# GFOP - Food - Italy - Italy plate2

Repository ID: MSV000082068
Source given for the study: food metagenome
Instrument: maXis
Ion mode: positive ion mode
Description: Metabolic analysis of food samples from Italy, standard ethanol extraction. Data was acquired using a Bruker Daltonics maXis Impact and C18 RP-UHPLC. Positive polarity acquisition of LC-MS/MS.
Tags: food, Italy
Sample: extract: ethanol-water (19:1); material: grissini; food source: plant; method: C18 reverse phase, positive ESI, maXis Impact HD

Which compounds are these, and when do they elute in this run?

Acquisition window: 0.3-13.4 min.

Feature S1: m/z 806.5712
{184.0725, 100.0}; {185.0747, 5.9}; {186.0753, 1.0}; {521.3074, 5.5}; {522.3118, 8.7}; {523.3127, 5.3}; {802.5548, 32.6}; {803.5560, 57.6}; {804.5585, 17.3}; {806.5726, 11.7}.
Level 3: PC 38:6 | C46H80NO8P | [M+H]+. Sum composition; the individual chains are not resolved. It comes off at 10.8 min.

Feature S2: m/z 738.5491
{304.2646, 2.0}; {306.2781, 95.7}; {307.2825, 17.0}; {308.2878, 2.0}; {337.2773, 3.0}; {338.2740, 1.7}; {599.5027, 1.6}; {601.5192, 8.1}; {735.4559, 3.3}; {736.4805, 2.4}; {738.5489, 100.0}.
[M+Na]+ of HexCer 34:1;O3, C40H77NO9. This ion alone may not settle the call. It comes off at 10.1 min.

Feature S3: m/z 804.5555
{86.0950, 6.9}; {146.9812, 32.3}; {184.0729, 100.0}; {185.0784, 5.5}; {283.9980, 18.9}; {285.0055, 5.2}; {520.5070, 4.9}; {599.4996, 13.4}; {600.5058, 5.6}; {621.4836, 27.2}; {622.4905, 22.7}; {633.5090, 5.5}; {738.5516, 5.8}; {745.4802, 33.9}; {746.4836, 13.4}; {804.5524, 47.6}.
Ion formula C44H80NNaO8P+; adduct and structure open. Likely class: Glycerophospholipids. It comes off at 10.1 min.

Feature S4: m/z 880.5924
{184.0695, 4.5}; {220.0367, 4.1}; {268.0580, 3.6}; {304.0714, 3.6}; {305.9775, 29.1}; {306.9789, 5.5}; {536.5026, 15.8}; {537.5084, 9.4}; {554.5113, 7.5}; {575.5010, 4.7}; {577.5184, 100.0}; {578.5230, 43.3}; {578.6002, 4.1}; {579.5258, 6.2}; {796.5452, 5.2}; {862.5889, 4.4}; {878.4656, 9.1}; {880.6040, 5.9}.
Likely formula C45H86NO13P ([M+H]+, ion C45H87NO13P+). Likely class: Glycerophospholipids. It comes off at 9.7 min.
Candidates for C45H86NO13P [M+H]+, with the chance of each: CCCCCCCCC=CCCCCCCCC(=O)OC(COC(=O)CCCCCCCCCCCCCCC)COP(=O)(O)OCCNCC1(O)OCC(O)C(O)C1O: 30%; not listed: 70%

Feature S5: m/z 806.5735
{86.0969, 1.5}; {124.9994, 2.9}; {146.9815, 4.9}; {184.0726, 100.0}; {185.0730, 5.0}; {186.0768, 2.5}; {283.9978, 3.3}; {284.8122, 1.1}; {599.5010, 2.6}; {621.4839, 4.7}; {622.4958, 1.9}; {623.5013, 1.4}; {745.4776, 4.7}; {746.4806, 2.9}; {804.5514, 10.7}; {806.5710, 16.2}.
Likely formula C46H80NO8P ([M+H]+, ion C46H81NO8P+). It comes off at 10.2 min.

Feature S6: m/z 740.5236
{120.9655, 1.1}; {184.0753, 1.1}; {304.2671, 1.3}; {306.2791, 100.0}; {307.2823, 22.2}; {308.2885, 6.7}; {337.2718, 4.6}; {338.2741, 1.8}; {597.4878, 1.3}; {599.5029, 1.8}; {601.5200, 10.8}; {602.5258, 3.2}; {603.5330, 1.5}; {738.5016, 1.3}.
Main product ions: 601.5200 C39H69O4+, 306.2791 C20H36NO+. LNAPE 18:2/N-18:2, CCCCCC=CCC=CCCCCCCCC(=O)NCCOP(=O)(O)OCC(O)COC(=O)CCCCCCCC=CCC=CCCCCC or a close isomer (C41H74NO8P, [M+H]+). Likely class: Glycerophospholipids. It comes off at 9.8 min.
Candidates for C41H74NO8P [M+H]+, with the chance of each: LNAPE 18:2/N-18:2, CCCCCC=CCC=CCCCCCCCC(=O)NCCOP(=O)(O)OCC(O)COC(=O)CCCCCCCC=CCC=CCCCCC: 36%; not listed: 64%

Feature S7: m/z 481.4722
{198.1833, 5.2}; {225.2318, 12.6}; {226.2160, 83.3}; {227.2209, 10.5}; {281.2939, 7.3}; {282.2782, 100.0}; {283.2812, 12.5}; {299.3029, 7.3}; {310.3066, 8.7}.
Likely formula C30H60N2O2 ([M+H]+, ion C30H61N2O2+). It comes off at 10.5 min.
Candidates for C30H60N2O2 [M+H]+, with the chance of each: CCCCCCCCCCCCCCCC(=O)NCCNC(=O)CCCCCCCCCCC (in silico): 18%; not listed: 82%

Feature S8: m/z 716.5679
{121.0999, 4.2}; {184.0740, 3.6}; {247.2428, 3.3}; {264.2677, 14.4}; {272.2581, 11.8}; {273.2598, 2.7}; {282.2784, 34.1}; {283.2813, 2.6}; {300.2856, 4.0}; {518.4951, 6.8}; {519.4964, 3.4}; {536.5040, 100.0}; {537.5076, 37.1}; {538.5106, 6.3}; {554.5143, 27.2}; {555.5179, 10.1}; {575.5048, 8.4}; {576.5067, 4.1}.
Likely formula C40H77NO9 ([M+H]+, ion C40H78NO9+). Likely class: Sphingolipids. It comes off at 10.1 min.

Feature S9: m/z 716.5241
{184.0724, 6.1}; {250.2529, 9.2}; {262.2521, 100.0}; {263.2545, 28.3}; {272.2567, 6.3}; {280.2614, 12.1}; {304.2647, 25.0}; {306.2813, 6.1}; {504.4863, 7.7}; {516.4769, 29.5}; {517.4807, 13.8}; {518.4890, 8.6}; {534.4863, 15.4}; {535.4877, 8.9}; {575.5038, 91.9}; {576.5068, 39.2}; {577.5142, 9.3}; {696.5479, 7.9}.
Ion formula C39H75NO8P+; adduct and structure open. Likely class: Glycerophospholipids. It comes off at 9.9 min.

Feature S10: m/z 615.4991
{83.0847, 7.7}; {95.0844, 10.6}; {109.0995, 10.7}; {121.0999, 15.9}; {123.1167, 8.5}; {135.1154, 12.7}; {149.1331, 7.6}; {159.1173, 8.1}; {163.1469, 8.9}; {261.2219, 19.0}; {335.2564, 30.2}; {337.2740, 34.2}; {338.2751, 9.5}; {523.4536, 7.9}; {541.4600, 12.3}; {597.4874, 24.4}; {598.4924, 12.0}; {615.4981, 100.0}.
Fragment formulas: 597.4874 C39H65O4+, 337.2740 C21H37O3+, 335.2564 C21H35O3+, 261.2219 C18H29O+. Likely formula C39H66O5 ([M+H]+, ion C39H67O5+). Likely class: Glycerolipids. It comes off at 9.9 min.
